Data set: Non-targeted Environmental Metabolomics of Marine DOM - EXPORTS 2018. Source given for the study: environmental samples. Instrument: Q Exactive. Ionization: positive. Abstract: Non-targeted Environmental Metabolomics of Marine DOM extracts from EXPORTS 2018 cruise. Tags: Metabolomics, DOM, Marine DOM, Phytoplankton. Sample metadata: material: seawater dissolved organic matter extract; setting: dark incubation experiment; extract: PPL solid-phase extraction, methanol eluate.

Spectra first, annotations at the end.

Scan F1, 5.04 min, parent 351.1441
* 119.0856	13 = C9H11+
* 145.1012	11 = C11H13+
* 157.1012	16 = C12H13+
* 159.0808	12 = C11H11O+
* 159.1169	11 = C12H15+
* 161.0962	15 = C11H13O+
* 171.1171	16 = C13H15+
* 173.0962	16 = C12H13O+
* 185.0961	13 = C13H13O+
* 187.1119	14 = C13H15O+
* 199.1115	17 = C14H15O+
* 201.1273	12 = C14H17O+
* 203.1059	13 = C13H15O2+
* 213.1276	16 = C15H17O+
* 217.1217	14 = C14H17O2+
* 227.1071	19 = C15H15O2+
* 229.1218	14 = C15H17O2+
* 231.1376	12 = C15H19O2+
* 241.1223	22 = C16H17O2+
* 243.1384	14 = C16H19O2+
* 245.1171	19 = C15H17O3+
* 259.1332	22 = C16H19O3+ (C2H4O4 lost)
* 269.1174	20 = C17H17O3+ (CH6O4 lost)
* 269.1534	16
* 273.1128	15 = C16H17O4+ (C2H6O3 lost)
* 287.1280	44 = C17H19O4+ (CH2O2 + H2O lost)
* 287.1639	24
* 291.1240	11
* 297.1486	13
* 305.1390	32 = C17H21O5+ (CH2O2 lost)
* 305.1756	13
* 315.1227	28 = C18H19O5+ (2 H2O lost)
* 315.1599	20
* 333.1343	48 = C18H21O6+ (H2O lost)
* 333.1716	25
* 351.1429	100 = C18H23O7+ (precursor)
Scan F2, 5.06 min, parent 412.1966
* 157.1015	14 = C12H13+
* 203.1068	11 = C13H15O2+
* 213.1267	12 = C15H17O+
* 215.1064	13 = C14H15O2+
* 225.1270	11 = C16H17O+
* 241.1217	12
* 243.1378	16 = C16H19O2+
* 253.1244	13
* 257.1171	12
* 259.1330	13 = C16H19O3+
* 267.1381	14 = C18H19O2+
* 271.1328	20 = C17H19O3+
* 275.1245	12
* 285.1124	15 = C17H17O4+
* 285.1487	27 = C18H21O3+
* 289.1437	15 = C17H21O4+
* 299.1278	16 = C18H19O4+
* 303.1223	17 = C17H19O5+
* 303.1591	18 = C18H23O4+
* 313.1068	12 = C18H17O5+ (C2H13NO3 lost)
* 313.1433	44 = C19H21O4+ (CH9NO4 lost)
* 315.1592	11 = C19H23O4+ (CH7NO4 lost)
* 317.1386	24 = C18H21O5+ (C2H9NO3 lost)
* 331.1171	26 = C18H19O6+ (C2H11NO2 lost)
* 331.1539	55 = C19H23O5+ (CH7NO3 lost)
* 335.1485	14 = C18H23O6+ (C2H7NO2 lost)
* 341.1382	20 = C20H21O5+ (H9NO3 lost)
* 349.1275	26 = C18H21O7+ (C2H9NO lost)
* 349.1649	28 = C19H25O6+ (CH5NO2 lost)
* 359.1111	18
* 359.1490	69 = C20H23O6+ (2 H2O + NH3 lost)
* 377.1214	46
* 377.1599	100 = C20H25O7+ (H2O + NH3 lost)
* 394.1487	16
* 395.1312	31
* 395.1711	58 = C20H27O8+ (NH3 lost)
Scan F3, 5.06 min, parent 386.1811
* 109.0646	12 = C7H9O+
* 123.0803	10
* 173.0966	10 = C12H13O+
* 189.0906	10 = C12H13O2+
* 203.1067	13 = C13H15O2+
* 217.1226	12 = C14H17O2+
* 227.1073	11 = C15H15O2+
* 229.1223	10 = C15H17O2+
* 231.1010	13
* 231.1374	11 = C15H19O2+
* 241.1226	16 = C16H17O2+
* 243.1382	14 = C16H19O2+
* 245.1173	18 = C15H17O3+
* 259.1337	26 = C16H19O3+
* 263.1288	14 = C15H19O4+
* 269.1186	10
* 273.1129	16 = C16H17O4+
* 277.1078	10 = C15H17O5+
* 277.1447	17
* 287.1287	34 = C17H19O4+ (CH9NO4 lost)
* 287.1643	12
* 289.1446	10
* 291.1239	19
* 305.1394	55 = C17H21O5+ (CH7NO3 lost)
* 305.1751	12
* 309.1342	14 = C16H21O6+ (C2H7NO2 lost)
* 315.1235	21 = C18H19O5+ (H9NO3 lost)
* 315.1602	13
* 323.1136	12 = C16H19O7+ (C2H9NO lost)
* 323.1499	39 = C17H23O6+ (CH5NO2 lost)
* 333.1344	61 = C18H21O6+ (2 H2O + NH3 lost)
* 333.1712	22
* 351.1071	15
* 351.1448	100 = C18H23O7+ (H2O + NH3 lost)
* 351.1812	18
* 369.1545	56 = C18H25O8+ (NH3 lost)
Scan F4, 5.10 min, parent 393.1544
* 80.0546	16
* 87.0441	11 = C4H7O2+
* 89.0598	100 = C4H9O2+
* 102.0676	14
* 109.0650	6 = C7H9O+
* 124.0811	6
* 133.0859	52 = C6H13O3+
* 135.0802	6 = C9H11O+
* 171.1166	5 = C13H15+
* 173.0955	6 = C12H13O+
* 177.1122	17 = C8H17O4+
* 185.0962	6 = C13H13O+
* 211.1115	6 = C15H15O+
* 213.1275	6 = C15H17O+
* 227.1075	6 = C15H15O2+
* 237.1283	6 = C17H17O+
* 241.1228	8 = C16H17O2+
* 255.1383	7 = C17H19O2+
* 257.1522	5
* 269.1171	7 = C17H17O3+
* 283.1329	12 = C18H19O3+
* 285.1489	5 = C18H21O3+
* 287.1275	8 = C17H19O4+
* 301.1436	10 = C18H21O4+ (C2H4O4 lost)
* 311.1278	10 = C19H19O4+ (CH6O4 lost)
* 311.1646	6
* 315.1231	6 = C18H19O5+ (C2H6O3 lost)
* 329.1386	18 = C19H21O5+ (CH2O2 + H2O lost)
* 329.1750	10
* 333.1343	6 = C18H21O6+ (C2H4O2 lost)
* 347.1494	12 = C19H23O6+ (CH2O2 lost)
* 357.1330	11 = C20H21O6+ (2 H2O lost)
* 357.1714	7
* 375.1422	23
* 375.1911	8
* 393.1529	61 = C20H25O8+ (precursor)
Scan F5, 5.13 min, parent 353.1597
* 107.0858	23 = C8H11+
* 109.0649	24 = C7H9O+
* 119.0856	25 = C9H11+
* 125.0597	25 = C7H9O2+
* 145.1012	29 = C11H13+
* 147.0805	21 = C10H11O+
* 157.1013	26 = C12H13+
* 159.1171	31 = C12H15+
* 161.0965	28 = C11H13O+
* 163.0753	22 = C10H11O2+
* 171.1169	23 = C13H15+
* 173.0632	29
* 173.0960	27 = C12H13O+
* 187.1116	30 = C13H15O+
* 189.0910	21 = C12H13O2+
* 201.0908	22 = C13H13O2+
* 201.1277	27 = C14H17O+
* 203.1065	23 = C13H15O2+
* 215.1069	31 = C14H15O2+
* 217.1223	21 = C14H17O2+
* 229.1226	43 = C15H17O2+
* 243.1381	43 = C16H19O2+
* 245.1537	24 = C16H21O2+
* 247.1330	44 = C15H19O3+
* 261.1113	21 = C15H17O4+ (C3H8O3 lost)
* 261.1492	24 = C16H21O3+ (C2H4O4 lost)
* 271.1328	61 = C17H19O3+ (CH6O4 lost)
* 275.1284	31 = C16H19O4+ (C2H6O3 lost)
* 289.1082	22
* 289.1436	78 = C17H21O4+ (CH2O2 + H2O lost)
* 299.1281	31 = C18H19O4+ (3 H2O lost)
* 307.1542	46 = C17H23O5+ (CH2O2 lost)
* 317.1385	66 = C18H21O5+ (2 H2O lost)
* 335.1122	30
* 335.1494	91 = C18H23O6+ (H2O lost)
* 353.1593	100 = C18H25O7+ (precursor)
Scan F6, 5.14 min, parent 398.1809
* 82.0654	14
* 107.0857	13 = C8H11+
* 119.0855	10 = C9H11+
* 145.1013	11 = C11H13+
* 157.0881	10 = C11H11N+•
* 157.1013	10 = C12H13+
* 159.1172	10 = C12H15+
* 171.1166	13 = C13H15+
* 173.0959	11 = C12H13O+
* 187.1121	11 = C13H15O+
* 213.1274	11 = C15H17O+
* 215.1073	13 = C14H15O2+
* 229.1229	18 = C15H17O2+
* 243.1014	11
* 243.1376	18 = C16H19O2+
* 253.1226	13 = C17H17O2+
* 257.1176	19 = C16H17O3+
* 271.1332	32 = C17H19O3+
* 275.1282	15 = C16H19O4+
* 281.1179	10 = C18H17O3+
* 289.1435	25 = C17H21O4+
* 299.1285	33 = C18H19O4+ (CH9NO4 lost)
* 299.1645	19
* 303.1230	17 = C17H19O5+ (C2H9NO3 lost)
* 317.1387	59 = C18H21O5+ (CH7NO3 lost)
* 317.1753	18
* 321.1330	13 = C17H21O6+ (C2H7NO2 lost)
* 327.1232	18 = C19H19O5+ (H9NO3 lost)
* 327.1597	19
* 335.1484	49 = C18H23O6+ (CH5NO2 lost)
* 345.1339	57 = C19H21O6+ (2 H2O + NH3 lost)
* 345.1709	25
* 363.1443	100 = C19H23O7+ (H2O + NH3 lost)
* 363.1819	27
* 381.1537	67 = C19H25O8+ (NH3 lost)
* 381.1932	11
Scan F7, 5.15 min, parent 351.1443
* 97.0887	22
* 107.0855	9 = C8H11+
* 109.0649	10 = C7H9O+
* 133.1012	10 = C10H13+
* 145.1011	9 = C11H13+
* 157.1012	14 = C12H13+
* 159.1169	10 = C12H15+
* 161.0959	10 = C11H13O+
* 171.1169	13 = C13H15+
* 177.0909	9 = C11H13O2+
* 189.0909	9 = C12H13O2+
* 199.1117	12 = C14H15O+
* 201.0911	9 = C13H13O2+
* 201.1271	10 = C14H17O+
* 203.1069	9 = C13H15O2+
* 213.1274	12 = C15H17O+
* 217.1226	13 = C14H17O2+
* 223.9935	10
* 227.1072	12 = C15H15O2+
* 231.1382	11 = C15H19O2+
* 241.1225	20 = C16H17O2+
* 243.1380	12 = C16H19O2+
* 245.1173	13 = C15H17O3+
* 259.1322	17 = C16H19O3+ (C2H4O4 lost)
* 269.1173	16 = C17H17O3+ (CH6O4 lost)
* 269.1537	12
* 273.1126	13 = C16H17O4+ (C2H6O3 lost)
* 287.1279	31 = C17H19O4+ (CH2O2 + H2O lost)
* 287.1638	15
* 291.1228	13 = C16H19O5+ (C2H4O2 lost)
* 305.1386	26 = C17H21O5+ (CH2O2 lost)
* 315.1228	21 = C18H19O5+ (2 H2O lost)
* 315.1593	17
* 333.1339	36 = C18H21O6+ (H2O lost)
* 333.1711	20
* 351.1423	100 = C18H23O7+ (precursor)
Scan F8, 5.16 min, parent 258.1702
* 83.0493	3
* 93.0699	4 = C7H9+
* 95.0855	9 = C7H11+
* 104.0343	5
* 105.0699	4
* 107.0855	5 = C8H11+
* 109.1012	5 = C8H13+
* 119.0857	6 = C9H11+
* 121.0651	3
* 121.1012	55 = C9H13+
* 123.0804	7
* 123.1168	4
* 125.0599	3
* 133.1012	3
* 135.1168	6 = C10H15+
* 139.0754	4
* 149.1328	4 = C11H17+
* 153.0912	4 = C9H13O2+
* 159.1170	11 = C12H15+ (CH9NO4 lost)
* 161.1326	9 = C12H17+ (CH7NO4 lost)
* 163.0754	5 = C10H11O2+ (C3H13NO2 lost)
* 163.1118	7 = C11H15O+ (C2H9NO3 lost)
* 167.0703	10
* 167.1068	6 = C10H15O2+ (C3H9NO2 lost)
* 177.1275	21 = C12H17O+ (CH7NO3 lost)
* 181.1221	5 = C11H17O2+ (C2H7NO2 lost)
* 183.1016	4 = C10H15O3+ (C3H9NO lost)
* 187.1119	3
* 195.1018	3
* 195.1379	9 = C12H19O2+ (CH5NO2 lost)
* 205.1225	17 = C13H17O2+ (2 H2O + NH3 lost)
* 215.1261	6
* 223.0971	5
* 223.1331	85 = C13H19O3+ (H2O + NH3 lost)
* 241.1091	5
* 241.1436	100 = C13H21O4+ (NH3 lost)
Scan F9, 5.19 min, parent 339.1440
* 119.0855	16 = C9H11+
* 123.0805	15
* 133.1012	16 = C10H13+
* 145.1014	22 = C11H13+
* 147.0806	15 = C10H11O+
* 157.1013	15 = C12H13+
* 159.1168	19 = C12H15+
* 161.0963	17 = C11H13O+
* 173.0963	22 = C12H13O+
* 175.1116	16 = C12H15O+
* 177.0912	18 = C11H13O2+
* 187.1119	28 = C13H15O+
* 191.1067	17 = C12H15O2+
* 201.0910	17 = C13H13O2+
* 201.1276	19 = C14H17O+
* 203.1072	15 = C13H15O2+
* 215.1072	28 = C14H15O2+
* 219.1016	15 = C13H15O3+
* 229.1226	29 = C15H17O2+
* 231.1382	18 = C15H19O2+
* 233.1170	21 = C14H17O3+
* 243.1012	15 = C15H15O3+ (C2H8O4 lost)
* 247.1329	25 = C15H19O3+ (C2H4O4 lost)
* 257.1173	30 = C16H17O3+ (CH6O4 lost)
* 257.1535	21
* 261.1120	20 = C15H17O4+ (C2H6O3 lost)
* 275.1278	58 = C16H19O4+ (CH2O2 + H2O lost)
* 275.1637	20
* 279.1230	19 = C15H19O5+ (C2H4O2 lost)
* 293.1388	33 = C16H21O5+ (CH2O2 lost)
* 303.1228	37 = C17H19O5+ (2 H2O lost)
* 303.1590	27
* 321.1335	55 = C17H21O6+ (H2O lost)
* 321.1697	25
* 322.1688	17
* 339.1422	100 = C17H23O7+ (precursor)
Scan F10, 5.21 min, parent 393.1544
* 87.0442	29 = C4H7O2+
* 89.0598	22 = C4H9O2+
* 103.0390	100 = C4H7O3+
* 103.0755	16 = C5H11O2+
* 109.0649	5 = C7H9O+
* 133.0859	18 = C6H13O3+
* 147.0656	7 = C6H11O4+
* 177.1123	9 = C8H17O4+
* 183.1170	6 = C14H15+
* 199.1113	6 = C14H15O+
* 215.1069	6 = C14H15O2+
* 225.1277	5 = C16H17O+
* 227.1071	6 = C15H15O2+
* 229.1227	5 = C15H17O2+
* 237.1281	5 = C17H17O+
* 239.1437	6 = C17H19O+
* 241.1230	7 = C16H17O2+
* 255.1381	8 = C17H19O2+
* 267.1371	6
* 269.1188	6
* 269.1521	7
* 283.1330	11 = C18H19O3+
* 287.1279	6 = C17H19O4+
* 301.1437	11 = C18H21O4+ (C2H4O4 lost)
* 311.1277	9 = C19H19O4+ (CH6O4 lost)
* 311.1645	6
* 315.1230	6 = C18H19O5+ (C2H6O3 lost)
* 329.1386	16 = C19H21O5+ (CH2O2 + H2O lost)
* 329.1750	7
* 331.1530	5
* 347.1497	15 = C19H23O6+ (CH2O2 lost)
* 357.1329	12 = C20H21O6+ (2 H2O lost)
* 357.1717	6
* 375.1443	18 = C20H23O7+ (H2O lost)
* 375.1827	10
* 393.1529	61 = C20H25O8+ (precursor)
Scan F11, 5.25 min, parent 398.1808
* 145.1010	9 = C11H13+
* 171.1163	10 = C13H15+
* 173.0958	9 = C12H13O+
* 175.0753	10 = C11H11O2+
* 201.0910	10 = C13H13O2+
* 215.1075	12 = C14H15O2+
* 229.1226	14 = C15H17O2+
* 243.1377	15 = C16H19O2+
* 253.1234	10 = C17H17O2+
* 255.1377	10 = C17H19O2+
* 257.1171	17 = C16H17O3+
* 257.1536	10 = C17H21O2+
* 271.1324	24 = C17H19O3+
* 273.1486	14 = C17H21O3+
* 275.1281	19 = C16H19O4+
* 285.1125	12 = C17H17O4+
* 289.1438	26 = C17H21O4+
* 299.1277	29 = C18H19O4+ (CH9NO4 lost)
* 299.1639	19
* 301.1433	11 = C18H21O4+ (CH7NO4 lost)
* 303.1229	20 = C17H19O5+ (C2H9NO3 lost)
* 317.1386	59 = C18H21O5+ (CH7NO3 lost)
* 317.1748	13
* 321.1335	13 = C17H21O6+ (C2H7NO2 lost)
* 327.1225	15 = C19H19O5+ (H9NO3 lost)
* 327.1596	13
* 335.1491	43 = C18H23O6+ (CH5NO2 lost)
* 345.1331	45 = C19H21O6+ (2 H2O + NH3 lost)
* 345.1704	30
* 363.1066	10
* 363.1437	100 = C19H23O7+ (H2O + NH3 lost)
* 363.1818	25
* 380.1763	12
* 381.1533	63
* 381.1922	11
* 398.1830	18 = C19H28NO8+ (precursor)
Scan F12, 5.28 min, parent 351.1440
* 107.0856	10 = C8H11+
* 130.0865	10
* 145.1012	10 = C11H13+
* 157.1015	13 = C12H13+
* 159.1168	11 = C12H15+
* 161.0965	10 = C11H13O+
* 171.1166	15 = C13H15+
* 173.0961	11 = C12H13O+
* 185.0967	11 = C13H13O+
* 185.1325	9 = C14H17+
* 187.1115	11 = C13H15O+
* 199.1115	11 = C14H15O+
* 201.1272	9 = C14H17O+
* 203.1062	11 = C13H15O2+
* 213.1272	10 = C15H17O+
* 217.1223	14 = C14H17O2+
* 227.1069	13 = C15H15O2+
* 229.1217	9 = C15H17O2+
* 231.1014	10 = C14H15O3+
* 231.1376	10 = C15H19O2+
* 241.1225	18 = C16H17O2+
* 243.1376	11 = C16H19O2+
* 245.1169	17 = C15H17O3+
* 259.1332	19 = C16H19O3+ (C2H4O4 lost)
* 269.1179	15 = C17H17O3+ (CH6O4 lost)
* 269.1535	14
* 273.1125	11 = C16H17O4+ (C2H6O3 lost)
* 273.1454	10
* 287.1281	32 = C17H19O4+ (CH2O2 + H2O lost)
* 287.1642	20
* 305.1389	24 = C17H21O5+ (CH2O2 lost)
* 315.1228	18 = C18H19O5+ (2 H2O lost)
* 315.1592	22
* 333.1335	38 = C18H21O6+ (H2O lost)
* 333.1711	23
* 351.1425	100 = C18H23O7+ (precursor)
Scan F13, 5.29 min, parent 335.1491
* 109.0648	12 = C7H9O+
* 131.0854	9 = C10H11+
* 143.0855	9 = C11H11+
* 145.1011	11 = C11H13+
* 157.1013	12 = C12H13+
* 159.0804	9 = C11H11O+
* 159.1168	10 = C12H15+
* 164.0708	10
* 171.1168	13 = C13H15+
* 173.0961	11 = C12H13O+
* 183.1167	12 = C14H15+
* 185.1327	9 = C14H17+
* 187.1120	11 = C13H15O+
* 197.1324	10 = C15H17+
* 199.1113	9 = C14H15O+
* 201.0905	9 = C13H13O2+
* 201.1270	12 = C14H17O+
* 211.1125	14 = C15H15O+
* 215.1065	12 = C14H15O2+
* 225.1276	13 = C16H17O+
* 227.1437	10 = C16H19O+
* 229.1221	20 = C15H17O2+
* 243.1015	9 = C15H15O3+ (C3H8O3 lost)
* 243.1378	22 = C16H19O2+ (C2H4O4 lost)
* 253.1228	13 = C17H17O2+ (CH6O4 lost)
* 257.1166	12 = C16H17O3+ (C2H6O3 lost)
* 271.1329	29 = C17H19O3+ (CH2O2 + H2O lost)
* 271.1690	12
* 273.1476	13
* 275.1283	12 = C16H19O4+ (C2H4O2 lost)
* 289.1440	25 = C17H21O4+ (CH2O2 lost)
* 299.1283	23 = C18H19O4+ (2 H2O lost)
* 299.1644	13
* 317.1391	38 = C18H21O5+ (H2O lost)
* 317.1761	15
* 335.1480	100 = C18H23O6+ (precursor)
Scan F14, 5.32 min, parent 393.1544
* 93.0698	9 = C7H9+
* 109.0650	10 = C7H9O+
* 133.1012	9 = C10H13+
* 135.0806	8 = C9H11O+
* 147.0804	10 = C10H11O+
* 157.1012	9 = C12H13+
* 183.1170	10 = C14H15+
* 189.0907	9 = C12H13O2+
* 199.1118	9 = C14H15O+
* 223.1120	9 = C16H15O+
* 225.1282	9 = C16H17O+
* 227.1076	9 = C15H15O2+
* 241.1223	14 = C16H17O2+
* 243.1371	9 = C16H19O2+
* 255.1385	10 = C17H19O2+
* 259.1319	8
* 269.1179	14 = C17H17O3+
* 269.1506	9
* 283.1331	19 = C18H19O3+
* 285.1484	10 = C18H21O3+
* 287.1279	13 = C17H19O4+
* 297.1487	8 = C19H21O3+ (CH4O5 lost)
* 301.1437	16 = C18H21O4+ (C2H4O4 lost)
* 311.1276	16 = C19H19O4+ (CH6O4 lost)
* 311.1643	11
* 315.1229	11 = C18H19O5+ (C2H6O3 lost)
* 329.1383	28 = C19H21O5+ (CH2O2 + H2O lost)
* 329.1755	15
* 331.1528	9
* 339.1598	8
* 347.1497	23 = C19H23O6+ (CH2O2 lost)
* 357.1333	20 = C20H21O6+ (2 H2O lost)
* 357.1711	13
* 375.1441	37 = C20H23O7+ (H2O lost)
* 375.1820	20
* 393.1528	100 = C20H25O8+ (precursor)
Scan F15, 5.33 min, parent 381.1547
* 107.0855	18 = C8H11+
* 109.0647	22 = C7H9O+
* 119.0854	18 = C9H11+
* 145.1012	19 = C11H13+
* 157.1012	21 = C12H13+
* 171.1169	20 = C13H15+
* 173.0962	22 = C12H13O+
* 183.1163	20 = C14H15+
* 189.0911	21 = C12H13O2+
* 213.1272	19 = C15H17O+
* 215.1071	25 = C14H15O2+
* 225.1287	21
* 227.1432	23 = C16H19O+
* 229.1222	31 = C15H17O2+
* 243.1383	32 = C16H19O2+
* 253.1220	18 = C17H17O2+
* 257.1171	27 = C16H17O3+
* 257.1541	20 = C17H21O2+
* 271.1328	42 = C17H19O3+
* 271.1693	21
* 273.1486	19 = C17H21O3+
* 275.1275	24 = C16H19O4+
* 289.1435	30 = C17H21O4+ (C2H4O4 lost)
* 299.1277	39 = C18H19O4+ (CH6O4 lost)
* 299.1644	30
* 303.1225	20 = C17H19O5+ (C2H6O3 lost)
* 317.1385	61 = C18H21O5+ (CH2O2 + H2O lost)
* 317.1748	31
* 327.1225	20 = C19H19O5+ (3 H2O lost)
* 327.1595	30
* 335.1490	35 = C18H23O6+ (CH2O2 lost)
* 345.1331	53 = C19H21O6+ (2 H2O lost)
* 345.1702	45
* 363.1436	63 = C19H23O7+ (H2O lost)
* 363.1813	35
* 381.1523	100 = C19H25O8+ (precursor)
Scan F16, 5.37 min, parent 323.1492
* 93.0700	9 = C7H9+
* 95.0492	9 = C6H7O+
* 97.0647	9 = C6H9O+
* 107.0856	12 = C8H11+
* 109.0648	11 = C7H9O+
* 119.0855	13 = C9H11+
* 123.0806	10
* 133.1013	9 = C10H13+
* 145.1011	13 = C11H13+
* 157.1014	14 = C12H13+
* 159.1169	16 = C12H15+
* 161.0963	13 = C11H13O+
* 171.1167	16 = C13H15+
* 173.0961	11 = C12H13O+
* 173.1325	10 = C13H17+
* 175.1118	13 = C12H15O+
* 177.0910	9 = C11H13O2+
* 185.1324	9 = C14H17+
* 187.1115	10 = C13H15O+
* 189.0909	11 = C12H13O2+
* 189.1274	11 = C13H17O+
* 199.1119	14 = C14H15O+
* 203.1067	14 = C13H15O2+
* 213.1271	10 = C15H17O+
* 217.1223	17 = C14H17O2+
* 231.1380	19 = C15H19O2+ (C2H4O4 lost)
* 241.1228	14 = C16H17O2+ (CH6O4 lost)
* 245.1164	12 = C15H17O3+ (C2H6O3 lost)
* 259.1330	32 = C16H19O3+ (CH2O2 + H2O lost)
* 263.1278	9 = C15H19O4+ (C2H4O2 lost)
* 277.1439	21 = C16H21O4+ (CH2O2 lost)
* 287.1278	22 = C17H19O4+ (2 H2O lost)
* 287.1638	14
* 305.1385	39 = C17H21O5+ (H2O lost)
* 305.1754	14
* 323.1476	100 = C17H23O6+ (precursor)
Scan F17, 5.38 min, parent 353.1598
* 95.0493	20 = C6H7O+
* 107.0854	21 = C8H11+
* 109.0650	24 = C7H9O+
* 119.0855	22 = C9H11+
* 145.1012	22 = C11H13+
* 147.0803	20 = C10H11O+
* 157.1011	21 = C12H13+
* 159.1168	24 = C12H15+
* 161.0964	23 = C11H13O+
* 171.1167	24 = C13H15+
* 173.0956	20 = C12H13O+
* 177.0909	19 = C11H13O2+
* 187.1113	28 = C13H15O+
* 189.0908	21 = C12H13O2+
* 191.1064	19 = C12H15O2+
* 201.1277	27 = C14H17O+
* 203.1065	24 = C13H15O2+
* 215.1069	32 = C14H15O2+
* 229.1222	38 = C15H17O2+
* 233.1172	19 = C14H17O3+
* 243.1382	45 = C16H19O2+
* 245.1541	23 = C16H21O2+
* 247.1329	28 = C15H19O3+
* 261.1483	23 = C16H21O3+ (C2H4O4 lost)
* 271.1329	53 = C17H19O3+ (CH6O4 lost)
* 275.1281	28 = C16H19O4+ (C2H6O3 lost)
* 289.1437	93 = C17H21O4+ (CH2O2 + H2O lost)
* 293.1393	19 = C16H21O5+ (C2H4O2 lost)
* 299.1277	26 = C18H19O4+ (3 H2O lost)
* 307.1540	43 = C17H23O5+ (CH2O2 lost)
* 317.1385	65 = C18H21O5+ (2 H2O lost)
* 318.1395	21
* 335.1110	26
* 335.1493	80 = C18H23O6+ (H2O lost)
* 336.1483	23
* 353.1585	100 = C18H25O7+ (precursor)
Scan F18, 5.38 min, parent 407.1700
* 83.0493	13 = C5H7O+
* 95.0491	12 = C6H7O+
* 109.0651	14 = C7H9O+
* 119.0857	13 = C9H11+
* 143.0856	13 = C11H11+
* 145.1015	15 = C11H13+
* 147.0809	12 = C10H11O+
* 149.0961	12 = C10H13O+
* 159.0803	13 = C11H11O+
* 161.0961	13 = C11H13O+
* 171.1172	17 = C13H15+
* 173.0965	12 = C12H13O+
* 209.1329	13 = C16H17+
* 213.0923	12
* 215.1056	13
* 227.1076	12 = C15H15O2+
* 241.1228	14 = C16H17O2+
* 255.1376	16 = C17H19O2+
* 269.1189	14
* 269.1534	12 = C18H21O2+
* 273.1487	13 = C17H21O3+
* 283.1325	20 = C18H19O3+
* 297.1117	12 = C18H17O4+
* 297.1483	27 = C19H21O3+
* 301.1430	16 = C18H21O4+
* 315.1603	14
* 325.1432	27 = C20H21O4+ (CH6O4 lost)
* 325.1793	14
* 329.1391	17 = C19H21O5+ (C2H6O3 lost)
* 343.1540	35 = C20H23O5+ (CH2O2 + H2O lost)
* 361.1665	19
* 371.1493	31 = C21H23O6+ (2 H2O lost)
* 375.1494	15
* 389.1203	12
* 389.1595	51 = C21H25O7+ (H2O lost)
* 407.1689	100 = C21H27O8+ (precursor)

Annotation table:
F1 (351.1441): Composition C18H23O7+; not identified further. Confidence 1.00.
F2 (412.1966): Likely formula C20H26O8 ([M+NH4]+, ion C20H30NO8+). Confidence 0.98.
F3 (386.1811): Likely formula C18H24O8 ([M+NH4]+, ion C18H28NO8+).
F4 (393.1544): Composition C20H25O8+; not identified further.
F5 (353.1597): Likely formula C18H24O7 ([M+H]+, ion C18H25O7+).
F6 (398.1809): Composition C19H28NO8+; not identified further. Confidence 1.00.
F7 (351.1443): Composition C18H23O7+; not identified further. Confidence 1.00.
F8 (258.1702): Likely formula C13H20O4 ([M+NH4]+, ion C13H24NO4+). Confidence 0.99.
F9 (339.1440): Likely formula C17H22O7 ([M+H]+, ion C17H23O7+). Confidence 0.97.
F10 (393.1544): Likely formula C20H24O8 ([M+H]+, ion C20H25O8+).
F11 (398.1808): Likely formula C19H24O8 ([M+NH4]+, ion C19H28NO8+). Confidence 0.99.
F12 (351.1440): Composition C18H23O7+; not identified further.
F13 (335.1491): Composition C18H23O6+; not identified further.
F14 (393.1544): Composition C20H25O8+; not identified further. Confidence 1.00.
F15 (381.1547): Composition C19H25O8+; not identified further.
F16 (323.1492): Composition C17H23O6+; not identified further. Confidence 0.99.
F17 (353.1598): Composition C18H25O7+; not identified further.
F18 (407.1700): Likely formula C21H26O8 ([M+H]+, ion C21H27O8+).
